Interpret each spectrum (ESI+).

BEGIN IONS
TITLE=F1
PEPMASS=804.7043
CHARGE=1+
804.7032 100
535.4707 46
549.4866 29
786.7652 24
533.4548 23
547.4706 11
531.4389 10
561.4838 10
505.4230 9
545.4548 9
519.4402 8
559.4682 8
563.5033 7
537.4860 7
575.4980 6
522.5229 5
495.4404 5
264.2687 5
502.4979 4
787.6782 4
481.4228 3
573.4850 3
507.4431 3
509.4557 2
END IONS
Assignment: triacylglycerol; TG 47:3; C50H90O6; [M+NH4]+. Elutes at 597 s.
Peak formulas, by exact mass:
- 804.7032: precursor
- 787.6782: C50H91O6+
- 573.4850: C37H65O4+
- 563.5033: C36H67O4+
- 549.4866: C35H65O4+
- 547.4706: C35H63O4+
- 545.4548: C35H61O4+
- 537.4860: C34H65O4+
- 535.4707: C34H63O4+
- 533.4548: C34H61O4+
- 531.4389: C34H59O4+
- 522.5229: C34H68NO2+
- 519.4402: C33H59O4+
- 509.4557: C32H61O4+
- 507.4431: C32H59O4+
- 505.4230: C32H57O4+
- 502.4979: C34H64NO+
- 495.4404: C31H59O4+
- 481.4228: C30H57O4+
- 264.2687: C18H34N+

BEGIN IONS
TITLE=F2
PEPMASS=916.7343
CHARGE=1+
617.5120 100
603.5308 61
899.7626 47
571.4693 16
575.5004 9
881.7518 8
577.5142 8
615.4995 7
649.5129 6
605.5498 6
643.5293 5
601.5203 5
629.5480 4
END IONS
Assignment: Tentative composition C59H98NO6+. Elutes at 590 s.
Peak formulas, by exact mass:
- 643.5293: C41H71O5+
- 629.5480: C41H73O4+
- 617.5120: C39H69O5+
- 615.4995: C39H67O5+
- 605.5498: C39H73O4+
- 601.5203: C39H69O4+
- 575.5004: C37H67O4+
- 571.4693: C37H63O4+

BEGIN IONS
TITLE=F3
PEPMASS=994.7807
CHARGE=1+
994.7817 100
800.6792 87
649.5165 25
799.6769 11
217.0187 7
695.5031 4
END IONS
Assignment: Level 4: C65H104NO6+. Elutes at 606 s.
Peak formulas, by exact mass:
- 994.7817: precursor
- 800.6792: C50H90NO6+
- 695.5031: C47H67O4+
- 649.5165: C43H69O4+

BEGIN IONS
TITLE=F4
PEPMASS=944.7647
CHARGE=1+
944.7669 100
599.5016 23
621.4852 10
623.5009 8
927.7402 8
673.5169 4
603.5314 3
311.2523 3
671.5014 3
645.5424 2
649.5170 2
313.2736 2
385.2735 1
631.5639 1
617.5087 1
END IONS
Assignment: [M+NH4]+ of TG 58:10, C61H98O6 (rule-based lipid annotation). Elutes at 605 s.
Peak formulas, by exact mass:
- 944.7669: precursor
- 927.7402: C61H99O6+
- 673.5169: C45H69O4+
- 671.5014: C45H67O4+
- 649.5170: C43H69O4+
- 645.5424: C41H73O5+
- 631.5639: C41H75O4+
- 623.5009: C41H67O4+
- 621.4852: C41H65O4+
- 599.5016: C39H67O4+
- 385.2735: C25H37O3+
- 313.2736: C19H37O3+

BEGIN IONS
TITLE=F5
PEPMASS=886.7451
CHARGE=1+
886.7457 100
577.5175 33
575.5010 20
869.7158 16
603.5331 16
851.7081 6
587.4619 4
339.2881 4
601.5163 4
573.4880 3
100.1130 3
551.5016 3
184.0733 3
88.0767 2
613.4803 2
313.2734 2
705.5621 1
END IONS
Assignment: Tentative composition C55H100NO7+. Elutes at 590 s.
Peak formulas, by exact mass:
- 886.7457: precursor
- 851.7081: C55H95O6+
- 613.4803: C39H65O5+
- 603.5331: C39H71O4+
- 601.5163: C39H69O4+
- 577.5175: C37H69O4+
- 575.5010: C37H67O4+
- 573.4880: C37H65O4+
- 551.5016: C35H67O4+
- 339.2881: C21H39O3+
- 313.2734: C19H37O3+

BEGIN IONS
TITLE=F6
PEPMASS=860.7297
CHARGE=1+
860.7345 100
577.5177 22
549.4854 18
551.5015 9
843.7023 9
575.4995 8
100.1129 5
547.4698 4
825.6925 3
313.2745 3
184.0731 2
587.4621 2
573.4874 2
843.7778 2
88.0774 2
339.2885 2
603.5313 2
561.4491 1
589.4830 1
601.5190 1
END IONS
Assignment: Ion formula C53H98NO7+; adduct and structure open. Elutes at 587 s.
Peak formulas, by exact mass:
- 860.7345: precursor
- 825.6925: C53H93O6+
- 601.5190: C39H69O4+
- 589.4830: C37H65O5+
- 577.5177: C37H69O4+
- 573.4874: C37H65O4+
- 561.4491: C35H61O5+
- 551.5015: C35H67O4+
- 549.4854: C35H65O4+
- 547.4698: C35H63O4+
- 339.2885: C21H39O3+
- 313.2745: C19H37O3+
- 184.0731: C9H12O4+•

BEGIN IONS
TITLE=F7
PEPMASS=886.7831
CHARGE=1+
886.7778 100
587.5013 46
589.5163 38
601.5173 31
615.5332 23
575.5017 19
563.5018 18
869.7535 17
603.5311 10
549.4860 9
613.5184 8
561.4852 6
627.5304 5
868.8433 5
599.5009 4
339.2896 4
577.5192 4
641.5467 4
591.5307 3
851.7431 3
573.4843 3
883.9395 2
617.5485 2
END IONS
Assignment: [M+NH4]+ of TG 53:4, C56H100O6 (rule-based lipid annotation). Sum composition; the individual chains are not resolved. Elutes at 623 s.
Peak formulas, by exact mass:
- 886.7778: precursor
- 617.5485: C40H73O4+
- 615.5332: C40H71O4+
- 613.5184: C40H69O4+
- 601.5173: C39H69O4+
- 599.5009: C39H67O4+
- 589.5163: C38H69O4+
- 587.5013: C38H67O4+
- 577.5192: C37H69O4+
- 575.5017: C37H67O4+
- 563.5018: C36H67O4+
- 561.4852: C36H65O4+
- 549.4860: C35H65O4+
- 339.2896: C21H39O3+

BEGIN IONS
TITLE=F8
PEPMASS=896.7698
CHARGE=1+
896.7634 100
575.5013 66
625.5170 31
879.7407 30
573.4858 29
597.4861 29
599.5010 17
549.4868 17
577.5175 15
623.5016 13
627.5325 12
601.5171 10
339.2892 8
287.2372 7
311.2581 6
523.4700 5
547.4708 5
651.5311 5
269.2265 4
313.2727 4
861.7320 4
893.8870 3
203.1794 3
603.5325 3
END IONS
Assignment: [M+NH4]+ of TG 54:6, C57H98O6 (rule-based lipid annotation). Elutes at 613 s.
Peak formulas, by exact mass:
- 896.7634: precursor
- 879.7407: C57H99O6+
- 861.7320: C57H97O5+
- 627.5325: C41H71O4+
- 625.5170: C41H69O4+
- 623.5016: C41H67O4+
- 603.5325: C39H71O4+
- 601.5171: C39H69O4+
- 599.5010: C39H67O4+
- 597.4861: C39H65O4+
- 577.5175: C37H69O4+
- 575.5013: C37H67O4+
- 573.4858: C37H65O4+
- 549.4868: C35H65O4+
- 547.4708: C35H63O4+
- 523.4700: C33H63O4+
- 339.2892: C21H39O3+
- 313.2727: C19H37O3+
- 311.2581: C19H35O3+
- 287.2372: C20H31O+
- 269.2265: C20H29+
- 203.1794: C15H23+

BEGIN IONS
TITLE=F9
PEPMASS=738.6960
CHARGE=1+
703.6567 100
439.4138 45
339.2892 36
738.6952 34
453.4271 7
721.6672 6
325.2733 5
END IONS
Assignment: Head-group and chain ions give diacylglycerol: DG 18:1_25:0, C46H88O5, [M+NH4]+. Chain lengths come from the fragments; sn-positions and double-bond positions are open. Elutes at 591 s.
Peak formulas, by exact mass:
- 738.6952: precursor
- 721.6672: C46H89O5+
- 703.6567: C46H87O4+
- 439.4138: C28H55O3+
- 339.2892: C21H39O3+
- 325.2733: C20H37O3+

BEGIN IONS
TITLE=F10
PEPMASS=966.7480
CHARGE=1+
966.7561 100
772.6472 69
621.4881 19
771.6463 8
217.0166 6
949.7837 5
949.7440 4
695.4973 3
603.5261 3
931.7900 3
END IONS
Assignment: Ion formula C63H100NO6+; adduct and structure open. Likely class: Glycerolipids. Elutes at 590 s.
Peak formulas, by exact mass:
- 966.7561: precursor
- 772.6472: C48H86NO6+
- 621.4881: C41H65O4+

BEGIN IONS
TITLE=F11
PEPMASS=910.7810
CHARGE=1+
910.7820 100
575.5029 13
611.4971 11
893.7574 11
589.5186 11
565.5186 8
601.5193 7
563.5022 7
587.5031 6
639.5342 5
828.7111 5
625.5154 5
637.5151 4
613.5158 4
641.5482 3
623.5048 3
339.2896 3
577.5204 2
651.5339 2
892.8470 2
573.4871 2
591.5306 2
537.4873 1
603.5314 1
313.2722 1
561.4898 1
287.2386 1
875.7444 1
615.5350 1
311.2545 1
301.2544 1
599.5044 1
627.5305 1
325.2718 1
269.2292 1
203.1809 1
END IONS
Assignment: Ion formula C58H104NO6+; adduct and structure open. Likely class: Glycerolipids. Elutes at 620 s.
Peak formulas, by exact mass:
- 910.7820: precursor
- 893.7574: C58H101O6+
- 875.7444: C58H99O5+
- 828.7111: C52H94NO6+
- 651.5339: C43H71O4+
- 641.5482: C42H73O4+
- 639.5342: C42H71O4+
- 623.5048: C41H67O4+
- 615.5350: C40H71O4+
- 613.5158: C40H69O4+
- 601.5193: C39H69O4+
- 599.5044: C39H67O4+
- 589.5186: C38H69O4+
- 587.5031: C38H67O4+
- 577.5204: C37H69O4+
- 575.5029: C37H67O4+
- 573.4871: C37H65O4+
- 565.5186: C36H69O4+
- 563.5022: C36H67O4+
- 561.4898: C36H65O4+
- 537.4873: C34H65O4+
- 339.2896: C21H39O3+
- 313.2722: C19H37O3+
- 301.2544: C21H33O+
- 287.2386: C20H31O+
- 203.1809: C15H23+

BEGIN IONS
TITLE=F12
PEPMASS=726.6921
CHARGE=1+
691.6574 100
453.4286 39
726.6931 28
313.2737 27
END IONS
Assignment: Lipid: DG 16:0_26:0 (C45H88O5, [M+NH4]+). The spectrum gives chain length, not branching or attachment site. Elutes at 599 s.
Peak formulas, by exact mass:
- 726.6931: precursor
- 691.6574: C45H87O4+
- 453.4286: C29H57O3+
- 313.2737: C19H37O3+

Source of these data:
Organism or sample type: Homo sapiens
Strain: HepG2
Material: cultured liver cells
Method: positive mode QTOF
Study: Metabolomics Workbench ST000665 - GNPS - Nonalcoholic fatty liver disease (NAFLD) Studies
